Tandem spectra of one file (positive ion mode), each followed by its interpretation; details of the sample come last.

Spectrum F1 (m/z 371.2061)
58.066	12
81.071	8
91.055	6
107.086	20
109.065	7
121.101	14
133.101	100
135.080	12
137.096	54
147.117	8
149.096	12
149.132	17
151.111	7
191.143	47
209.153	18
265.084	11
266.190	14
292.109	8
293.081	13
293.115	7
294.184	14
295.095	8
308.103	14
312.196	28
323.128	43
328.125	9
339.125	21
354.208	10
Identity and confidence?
Composition C19H31O7+; not identified further. Confidence 0.99. CE 27.5.
Annotated peaks: 81.071 = C6H9+; 91.055 = C7H7+; 107.086 = C8H11+; 109.065 = C7H9O+; 121.101 = C9H13+; 133.101 = C10H13+; 135.080 = C9H11O+; 137.096 = C9H13O+; 147.117 = C11H15+; 149.096 = C10H13O+; 149.132 = C11H17+; 151.111 = C10H15O+; 191.143 = C13H19O+; 209.153 = C13H21O2+; 294.184 = C17H26O4+•

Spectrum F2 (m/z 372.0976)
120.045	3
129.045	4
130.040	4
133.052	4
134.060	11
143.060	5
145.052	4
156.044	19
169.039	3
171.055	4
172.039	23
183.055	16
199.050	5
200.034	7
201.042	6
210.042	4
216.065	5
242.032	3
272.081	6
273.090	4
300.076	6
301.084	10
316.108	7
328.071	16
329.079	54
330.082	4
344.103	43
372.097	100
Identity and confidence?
Likely formula C21H13N3O4 ([M+H]+, ion C21H14N3O4+). Confidence 0.96. CE 27.5.
Annotated peaks: 120.045 = C7H6NO+; 129.045 = C8H5N2+; 130.040 = C7H4N3+; 143.060 = C9H7N2+; 156.044 = C10H6NO+; 171.055 = C10H7N2O+; 172.039 = C10H6NO2+; 183.055 = C11H7N2O+; 199.050 = C11H7N2O2+; 200.034 = C11H6NO3+; 201.042 = C11H7NO3+•; 272.081 = C17H10N3O+; 300.076 = C18H10N3O2+; 301.084 = C18H11N3O2+•; 316.108 = C19H14N3O2+; 328.071 = C19H10N3O3+; 329.079 = C19H11N3O3+•; 344.103 = C20H14N3O3+; 372.097 = precursor

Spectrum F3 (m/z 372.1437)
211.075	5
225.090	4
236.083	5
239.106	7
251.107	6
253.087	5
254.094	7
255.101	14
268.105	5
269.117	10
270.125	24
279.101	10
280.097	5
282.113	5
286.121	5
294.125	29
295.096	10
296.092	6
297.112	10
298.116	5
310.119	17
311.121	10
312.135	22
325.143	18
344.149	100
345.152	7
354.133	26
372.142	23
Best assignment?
Likely formula C20H21NO6 ([M+H]+, ion C20H22NO6+). Confidence 0.96. CE 27.5.
Annotated peaks: 211.075 = C14H11O2+; 239.106 = C16H15O2+; 251.107 = C17H15O2+; 253.087 = C16H13O3+; 255.101 = C16H15O3+; 269.117 = C17H17O3+; 270.125 = C17H18O3+•; 279.101 = C18H15O3+; 280.097 = C17H14NO3+; 282.113 = C17H16NO3+; 294.125 = C19H18O3+•; 295.096 = C18H15O4+; 296.092 = C17H14NO4+; 297.112 = C18H17O4+; 310.119 = C19H18O4+•; 312.135 = C19H20O4+•; 344.149 = C19H22NO5+; 354.133 = C20H20NO5+; 372.142 = precursor
Chance of each structure for C20H21NO6 [M+H]+: COc1cc2c(c(OC)c1OC)-c1ccc(OC)c(=O)cc1N(C=O)CC2: 19%; COc1cc2c(c(OC)c1OC)-c1ccc(O)c(=O)cc1C(NC=O)CC2: 8%; none of these: 73%

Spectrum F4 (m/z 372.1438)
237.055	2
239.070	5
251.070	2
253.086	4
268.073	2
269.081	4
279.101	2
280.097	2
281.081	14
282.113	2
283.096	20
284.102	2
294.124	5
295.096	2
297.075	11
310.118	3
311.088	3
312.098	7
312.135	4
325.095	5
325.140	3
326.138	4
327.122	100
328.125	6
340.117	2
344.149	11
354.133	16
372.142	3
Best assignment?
Likely formula C20H21NO6 ([M+H]+, ion C20H22NO6+). Confidence 0.96. CE 27.5.
Annotated peaks: 239.070 = C15H11O3+; 253.086 = C16H13O3+; 281.081 = C17H13O4+; 283.096 = C17H15O4+; 297.075 = C17H13O5+; 327.122 = C19H19O5+; 344.149 = C19H22NO5+; 354.133 = C20H20NO5+; 372.142 = precursor
Chance of each structure for C20H21NO6 [M+H]+: COc1cc2c(c(OC)c1OC)-c1ccc(O)c(=O)cc1C(NC=O)CC2: 7%; COc1c(O)cc2c(c1OC)-c1ccc(OC)c(=O)cc1C(NC=O)CC2: 5%; COC1=CC2C3=C(C(NC=O)CCc4cc(OC)c(O)c(OC)c43)C2C1=O: 3%; none of these: 85%

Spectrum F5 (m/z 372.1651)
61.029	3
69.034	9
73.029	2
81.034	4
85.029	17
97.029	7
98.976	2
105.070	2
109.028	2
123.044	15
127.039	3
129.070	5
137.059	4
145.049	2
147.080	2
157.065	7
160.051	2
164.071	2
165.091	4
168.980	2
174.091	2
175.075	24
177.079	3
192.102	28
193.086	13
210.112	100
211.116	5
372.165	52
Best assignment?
Composition C17H26NO8+; not identified further. Confidence 0.99. CE 27.5.
Annotated peaks: 69.034 = C4H5O+; 85.029 = C4H5O2+; 97.029 = C5H5O2+; 123.044 = C7H7O2+; 129.070 = C10H9+; 157.065 = C11H9O+; 165.091 = C10H13O2+; 175.075 = C11H11O2+; 192.102 = C11H14NO2+; 193.086 = C11H13O3+; 210.112 = C11H16NO3+; 372.165 = precursor

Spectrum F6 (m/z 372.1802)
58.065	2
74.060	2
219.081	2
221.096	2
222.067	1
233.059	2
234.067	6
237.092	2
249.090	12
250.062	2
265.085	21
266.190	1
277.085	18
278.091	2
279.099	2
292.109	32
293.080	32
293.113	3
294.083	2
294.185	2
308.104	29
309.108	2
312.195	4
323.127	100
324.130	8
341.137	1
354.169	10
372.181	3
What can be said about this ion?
Composition C21H26NO5+; not identified further. Confidence 0.99. CE 27.5.
Annotated peaks: 277.085 = C18H13O3+; 292.109 = C19H16O3+•; 308.104 = C19H16O4+•; 323.127 = C20H19O4+; 354.169 = C21H24NO4+; 372.181 = precursor

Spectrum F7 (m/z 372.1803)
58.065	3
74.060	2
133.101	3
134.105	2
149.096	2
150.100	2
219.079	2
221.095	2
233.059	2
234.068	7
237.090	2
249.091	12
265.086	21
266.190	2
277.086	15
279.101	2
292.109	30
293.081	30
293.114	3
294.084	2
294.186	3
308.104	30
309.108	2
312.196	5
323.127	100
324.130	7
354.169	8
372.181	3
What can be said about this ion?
Composition C21H26NO5+; not identified further. Confidence 0.99. CE 27.5.
Annotated peaks: 277.086 = C18H13O3+; 292.109 = C19H16O3+•; 308.104 = C19H16O4+•; 323.127 = C20H19O4+; 354.169 = C21H24NO4+; 372.181 = precursor

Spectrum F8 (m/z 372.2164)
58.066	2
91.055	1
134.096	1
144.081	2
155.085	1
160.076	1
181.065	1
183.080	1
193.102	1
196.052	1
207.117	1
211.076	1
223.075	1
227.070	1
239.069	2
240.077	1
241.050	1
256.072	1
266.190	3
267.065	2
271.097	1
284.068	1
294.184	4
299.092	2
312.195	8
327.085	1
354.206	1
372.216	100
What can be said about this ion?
Composition C22H30NO4+; not identified further. Class: Prenol lipids. Confidence 0.97. CE 27.5.
Annotated peaks: 58.066 = C3H8N+; 91.055 = C7H7+; 134.096 = C9H12N+; 144.081 = C10H10N+; 155.085 = C12H11+; 160.076 = C10H10NO+; 181.065 = C13H9O+; 183.080 = C13H11O+; 193.102 = C15H13+; 207.117 = C16H15+; 211.076 = C14H11O2+; 227.070 = C14H11O3+; 256.072 = C15H12O4+•; 266.190 = C19H24N+; 271.097 = C16H15O4+; 294.184 = C20H24NO+; 312.195 = C20H26NO2+; 354.206 = C22H28NO3+; 372.216 = precursor

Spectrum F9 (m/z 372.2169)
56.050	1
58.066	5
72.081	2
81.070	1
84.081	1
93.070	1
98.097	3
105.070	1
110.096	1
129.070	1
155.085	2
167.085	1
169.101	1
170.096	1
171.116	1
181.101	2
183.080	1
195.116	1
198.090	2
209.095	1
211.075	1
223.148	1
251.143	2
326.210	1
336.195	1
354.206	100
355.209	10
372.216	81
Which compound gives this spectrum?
Composition C22H30NO4+; not identified further. Confidence 1.00. CE 27.5.
Annotated peaks: 58.066 = C3H8N+; 354.206 = C22H28NO3+; 372.216 = precursor

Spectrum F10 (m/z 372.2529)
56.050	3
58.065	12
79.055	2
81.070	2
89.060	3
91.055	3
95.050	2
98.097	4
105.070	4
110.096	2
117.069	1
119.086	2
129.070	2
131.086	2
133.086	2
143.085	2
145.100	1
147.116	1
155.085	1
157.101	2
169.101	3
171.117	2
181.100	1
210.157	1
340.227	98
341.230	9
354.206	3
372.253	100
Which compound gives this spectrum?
Likely formula C23H33NO3 ([M+H]+, ion C23H34NO3+). Class: Prenol lipids. Confidence 0.98. CE 27.5.
Annotated peaks: 58.065 = C3H8N+; 340.227 = C22H30NO2+; 372.253 = precursor
Chance of each structure for C23H33NO3 [M+H]+: C=C1C2CC3(C1O)C1CC4C5(C)CCC(OC)C4(C1N(CC)C5)C3CC2=O: 39%; CCN1CC2(C)CCC(OC)C34C5=CC(=O)CCC5(C=COC)C(CC23)C14: 8%; CCN1CC2(C)CCC(OC)C34C1C(CC23)C12CC(OC)C3CC14C2C3=O: 7%; C=C1C2CCC3(C1O)C1CC4C5(C)C=CC(OC)C4(C1N(CC)C5)C3C2O (in silico): 3%; none of these: 43%

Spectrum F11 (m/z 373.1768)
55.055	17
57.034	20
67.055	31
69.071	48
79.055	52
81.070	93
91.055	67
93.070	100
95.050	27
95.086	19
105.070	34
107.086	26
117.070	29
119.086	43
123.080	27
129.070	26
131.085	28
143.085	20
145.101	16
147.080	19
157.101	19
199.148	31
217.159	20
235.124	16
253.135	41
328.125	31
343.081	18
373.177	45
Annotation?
Tentative composition C20H30KO4+. Confidence 0.87. CE 27.5.
Annotated peaks: 55.055 = C4H7+; 57.034 = C3H5O+; 67.055 = C5H7+; 69.071 = C5H9+; 79.055 = C6H7+; 81.070 = C6H9+; 91.055 = C7H7+; 93.070 = C7H9+; 95.050 = C6H7O+; 95.086 = C7H11+; 105.070 = C8H9+; 107.086 = C8H11+; 117.070 = C9H9+; 119.086 = C9H11+; 123.080 = C8H11O+; 129.070 = C10H9+; 131.085 = C10H11+; 143.085 = C11H11+; 145.101 = C11H13+; 147.080 = C10H11O+; 157.101 = C12H13+; 199.148 = C15H19+; 217.159 = C15H21O+; 253.135 = C16H22K+; 373.177 = precursor

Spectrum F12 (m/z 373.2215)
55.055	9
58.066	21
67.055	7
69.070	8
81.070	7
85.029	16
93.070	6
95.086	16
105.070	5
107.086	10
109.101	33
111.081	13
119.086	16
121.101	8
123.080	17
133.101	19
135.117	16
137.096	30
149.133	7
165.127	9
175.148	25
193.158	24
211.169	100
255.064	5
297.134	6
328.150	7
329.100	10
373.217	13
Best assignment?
Likely formula C19H32O7 ([M+H]+, ion C19H33O7+). Class: Fatty Acyls. Confidence 0.96. CE 27.5.
Annotated peaks: 55.055 = C4H7+; 67.055 = C5H7+; 69.070 = C5H9+; 81.070 = C6H9+; 85.029 = C4H5O2+; 93.070 = C7H9+; 95.086 = C7H11+; 105.070 = C8H9+; 107.086 = C8H11+; 109.101 = C8H13+; 111.081 = C7H11O+; 119.086 = C9H11+; 121.101 = C9H13+; 123.080 = C8H11O+; 133.101 = C10H13+; 135.117 = C10H15+; 137.096 = C9H13O+; 149.133 = C11H17+; 165.127 = C11H17O+; 175.148 = C13H19+; 193.158 = C13H21O+; 211.169 = C13H23O2+

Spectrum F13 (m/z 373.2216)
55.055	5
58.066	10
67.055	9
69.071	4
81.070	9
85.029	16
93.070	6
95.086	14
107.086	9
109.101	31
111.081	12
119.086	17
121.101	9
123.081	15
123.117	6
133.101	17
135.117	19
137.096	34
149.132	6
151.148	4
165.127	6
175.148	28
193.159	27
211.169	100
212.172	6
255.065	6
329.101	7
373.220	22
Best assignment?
Likely formula C19H32O7 ([M+H]+, ion C19H33O7+). Class: Fatty Acyls. Confidence 0.98. CE 27.5.
Annotated peaks: 55.055 = C4H7+; 67.055 = C5H7+; 69.071 = C5H9+; 81.070 = C6H9+; 85.029 = C4H5O2+; 93.070 = C7H9+; 95.086 = C7H11+; 107.086 = C8H11+; 109.101 = C8H13+; 111.081 = C7H11O+; 119.086 = C9H11+; 121.101 = C9H13+; 123.081 = C8H11O+; 123.117 = C9H15+; 133.101 = C10H13+; 135.117 = C10H15+; 137.096 = C9H13O+; 149.132 = C11H17+; 151.148 = C11H19+; 165.127 = C11H17O+; 175.148 = C13H19+; 193.159 = C13H21O+; 211.169 = C13H23O2+; 373.220 = precursor

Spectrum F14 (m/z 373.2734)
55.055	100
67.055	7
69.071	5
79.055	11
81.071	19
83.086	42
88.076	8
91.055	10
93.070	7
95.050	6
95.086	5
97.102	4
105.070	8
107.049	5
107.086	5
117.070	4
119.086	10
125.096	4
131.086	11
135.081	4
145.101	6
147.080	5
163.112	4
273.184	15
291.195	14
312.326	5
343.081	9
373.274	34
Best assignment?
Composition C24H37O3+; not identified further. Confidence 1.00. CE 27.5.
Annotated peaks: 55.055 = C4H7+; 67.055 = C5H7+; 69.071 = C5H9+; 79.055 = C6H7+; 81.071 = C6H9+; 83.086 = C6H11+; 91.055 = C7H7+; 93.070 = C7H9+; 95.050 = C6H7O+; 95.086 = C7H11+; 105.070 = C8H9+; 107.049 = C7H7O+; 107.086 = C8H11+; 117.070 = C9H9+; 119.086 = C9H11+; 125.096 = C8H13O+; 131.086 = C10H11+; 135.081 = C9H11O+; 145.101 = C11H13+; 147.080 = C10H11O+; 163.112 = C11H15O+; 273.184 = C18H25O2+; 291.195 = C18H27O3+; 373.274 = precursor

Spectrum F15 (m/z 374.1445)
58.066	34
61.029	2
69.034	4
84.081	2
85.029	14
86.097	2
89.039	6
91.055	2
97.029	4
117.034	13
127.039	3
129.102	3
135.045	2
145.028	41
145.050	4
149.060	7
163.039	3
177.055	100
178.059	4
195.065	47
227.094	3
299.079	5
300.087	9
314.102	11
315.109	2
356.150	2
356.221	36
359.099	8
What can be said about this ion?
Composition C16H24NO9+; not identified further. Class: Organooxygen compounds. Confidence 1.00. CE 27.5.
Annotated peaks: 85.029 = C4H5O2+; 89.039 = C7H5+; 97.029 = C5H5O2+; 117.034 = C8H5O+; 145.028 = C9H5O2+; 149.060 = C9H9O2+; 177.055 = C10H9O3+; 195.065 = C10H11O4+

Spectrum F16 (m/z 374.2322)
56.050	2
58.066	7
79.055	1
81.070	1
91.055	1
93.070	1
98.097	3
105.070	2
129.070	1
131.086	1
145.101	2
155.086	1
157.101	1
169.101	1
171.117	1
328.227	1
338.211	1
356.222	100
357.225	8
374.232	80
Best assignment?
Likely formula C22H31NO4 ([M+H]+, ion C22H32NO4+). Class: Prenol lipids. Confidence 0.97. CE 27.5.
Annotated peaks: 58.066 = C3H8N+; 356.222 = C22H30NO3+; 374.232 = precursor
Chance of each structure for C22H31NO4 [M+H]+: C=C1C2CC3(C1O)C1CC4C5(C)CN(CC)C1C4(C(O)CC5O)C3CC2=O (in silico): 7%; C=C1C2CC3(C1O)C1CC4C5(C)CCC(O)C4(C1N(CC)C5)C3C(O)C2=O (in silico): 5%; C=C1C2CC3(CC4C5N(CC)CC6(C)CCC(O)C5(C46)C3C(O)C2=O)C1O (in silico): 4%; CCN1CC2(C)CCC(O)C34C1C(CC23)C12CC(C(=O)CC14)C1(CO1)C2O (in silico): 3%; none of these: 81%

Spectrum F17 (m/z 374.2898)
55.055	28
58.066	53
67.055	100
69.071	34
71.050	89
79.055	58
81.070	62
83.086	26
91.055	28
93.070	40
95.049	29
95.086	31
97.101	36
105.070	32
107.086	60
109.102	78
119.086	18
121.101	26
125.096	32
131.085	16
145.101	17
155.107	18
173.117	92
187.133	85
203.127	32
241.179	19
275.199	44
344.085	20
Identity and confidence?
Composition C20H40NO5+; not identified further. Confidence 0.98. CE 27.5.
Annotated peaks: 55.055 = C4H7+; 67.055 = C5H7+; 69.071 = C5H9+; 71.050 = C4H7O+; 79.055 = C6H7+; 81.070 = C6H9+; 83.086 = C6H11+; 91.055 = C7H7+; 93.070 = C7H9+; 95.049 = C6H7O+; 95.086 = C7H11+; 97.101 = C7H13+; 105.070 = C8H9+; 107.086 = C8H11+; 109.102 = C8H13+; 119.086 = C9H11+; 121.101 = C9H13+; 125.096 = C8H13O+; 131.085 = C10H11+; 145.101 = C11H13+; 155.107 = C9H15O2+; 173.117 = C9H17O3+; 187.133 = C10H19O3+; 203.127 = C10H19O4+; 241.179 = C14H25O3+

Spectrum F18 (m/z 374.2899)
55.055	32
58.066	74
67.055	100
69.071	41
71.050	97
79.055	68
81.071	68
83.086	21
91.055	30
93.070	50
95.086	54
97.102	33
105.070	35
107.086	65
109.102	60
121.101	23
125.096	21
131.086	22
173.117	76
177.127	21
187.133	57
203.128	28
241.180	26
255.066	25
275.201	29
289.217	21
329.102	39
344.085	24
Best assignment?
Composition C20H40NO5+; not identified further. Confidence 1.00. CE 27.5.
Annotated peaks: 55.055 = C4H7+; 67.055 = C5H7+; 69.071 = C5H9+; 71.050 = C4H7O+; 79.055 = C6H7+; 81.071 = C6H9+; 83.086 = C6H11+; 91.055 = C7H7+; 93.070 = C7H9+; 95.086 = C7H11+; 97.102 = C7H13+; 105.070 = C8H9+; 107.086 = C8H11+; 109.102 = C8H13+; 121.101 = C9H13+; 125.096 = C8H13O+; 131.086 = C10H11+; 173.117 = C9H17O3+; 177.127 = C12H17O+; 187.133 = C10H19O3+; 203.128 = C10H19O4+; 241.180 = C14H25O3+; 275.201 = C18H27O2+; 289.217 = C19H29O2+

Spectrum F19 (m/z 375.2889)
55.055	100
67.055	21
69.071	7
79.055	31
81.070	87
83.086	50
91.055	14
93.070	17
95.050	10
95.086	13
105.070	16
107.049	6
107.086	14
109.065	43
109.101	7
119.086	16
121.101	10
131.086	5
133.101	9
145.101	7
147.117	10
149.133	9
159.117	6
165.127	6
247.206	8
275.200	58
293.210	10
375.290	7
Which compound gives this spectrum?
Composition C24H39O3+; not identified further. Confidence 0.99. CE 27.5.
Annotated peaks: 55.055 = C4H7+; 67.055 = C5H7+; 69.071 = C5H9+; 79.055 = C6H7+; 81.070 = C6H9+; 83.086 = C6H11+; 91.055 = C7H7+; 93.070 = C7H9+; 95.050 = C6H7O+; 95.086 = C7H11+; 105.070 = C8H9+; 107.049 = C7H7O+; 107.086 = C8H11+; 109.065 = C7H9O+; 109.101 = C8H13+; 119.086 = C9H11+; 121.101 = C9H13+; 131.086 = C10H11+; 133.101 = C10H13+; 145.101 = C11H13+; 147.117 = C11H15+; 149.133 = C11H17+; 159.117 = C12H15+; 165.127 = C11H17O+; 247.206 = C17H27O+; 275.200 = C18H27O2+; 293.210 = C18H29O3+; 375.290 = precursor

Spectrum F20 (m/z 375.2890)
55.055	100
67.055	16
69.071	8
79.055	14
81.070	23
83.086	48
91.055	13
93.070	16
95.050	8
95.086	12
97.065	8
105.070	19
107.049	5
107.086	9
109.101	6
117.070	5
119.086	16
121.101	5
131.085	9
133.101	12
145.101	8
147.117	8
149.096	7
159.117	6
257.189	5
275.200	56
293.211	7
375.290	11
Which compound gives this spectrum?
Composition C24H39O3+; not identified further. Confidence 0.99. CE 27.5.
Annotated peaks: 55.055 = C4H7+; 67.055 = C5H7+; 69.071 = C5H9+; 79.055 = C6H7+; 81.070 = C6H9+; 83.086 = C6H11+; 91.055 = C7H7+; 93.070 = C7H9+; 95.050 = C6H7O+; 95.086 = C7H11+; 97.065 = C6H9O+; 105.070 = C8H9+; 107.049 = C7H7O+; 107.086 = C8H11+; 109.101 = C8H13+; 117.070 = C9H9+; 119.086 = C9H11+; 121.101 = C9H13+; 131.085 = C10H11+; 133.101 = C10H13+; 145.101 = C11H13+; 147.117 = C11H15+; 149.096 = C10H13O+; 159.117 = C12H15+; 257.189 = C18H25O+; 275.200 = C18H27O2+; 293.211 = C18H29O3+; 375.290 = precursor

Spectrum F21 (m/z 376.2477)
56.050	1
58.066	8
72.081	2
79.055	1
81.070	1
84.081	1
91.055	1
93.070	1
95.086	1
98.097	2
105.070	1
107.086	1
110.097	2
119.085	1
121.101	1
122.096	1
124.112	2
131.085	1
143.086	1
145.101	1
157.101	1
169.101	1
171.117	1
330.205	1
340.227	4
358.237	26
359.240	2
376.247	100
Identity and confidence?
Likely formula C22H33NO4 ([M+H]+, ion C22H34NO4+). Confidence 0.95. CE 27.5.
Annotated peaks: 56.050 = C3H6N+; 58.066 = C3H8N+; 72.081 = C4H10N+; 79.055 = C6H7+; 93.070 = C7H9+; 98.097 = C6H12N+; 105.070 = C8H9+; 110.097 = C7H12N+; 119.085 = C9H11+; 124.112 = C8H14N+; 131.085 = C10H11+; 145.101 = C11H13+; 340.227 = C22H30NO2+; 358.237 = C22H32NO3+; 376.247 = precursor

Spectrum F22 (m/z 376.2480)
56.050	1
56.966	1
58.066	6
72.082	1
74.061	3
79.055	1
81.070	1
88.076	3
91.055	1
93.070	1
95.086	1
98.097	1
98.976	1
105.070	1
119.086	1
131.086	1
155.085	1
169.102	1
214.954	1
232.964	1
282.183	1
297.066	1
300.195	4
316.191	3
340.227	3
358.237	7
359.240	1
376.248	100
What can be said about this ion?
Likely formula C22H33NO4 ([M+H]+, ion C22H34NO4+). Class: Prenol lipids. Confidence 0.84. CE 27.5.
Annotated peaks: 56.050 = C3H6N+; 58.066 = C3H8N+; 72.082 = C4H10N+; 74.061 = C3H8NO+; 79.055 = C6H7+; 81.070 = C6H9+; 88.076 = C4H10NO+; 91.055 = C7H7+; 93.070 = C7H9+; 95.086 = C7H11+; 98.097 = C6H12N+; 105.070 = C8H9+; 119.086 = C9H11+; 131.086 = C10H11+; 155.085 = C12H11+; 169.102 = C13H13+; 282.183 = C16H26O4+•; 300.195 = C19H26NO2+; 316.191 = C19H26NO3+; 340.227 = C22H30NO2+; 358.237 = C22H32NO3+; 376.248 = precursor

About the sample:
Species named by the depositors: Aconitum carmichaelii
Acquired on: Q Exactive
Title: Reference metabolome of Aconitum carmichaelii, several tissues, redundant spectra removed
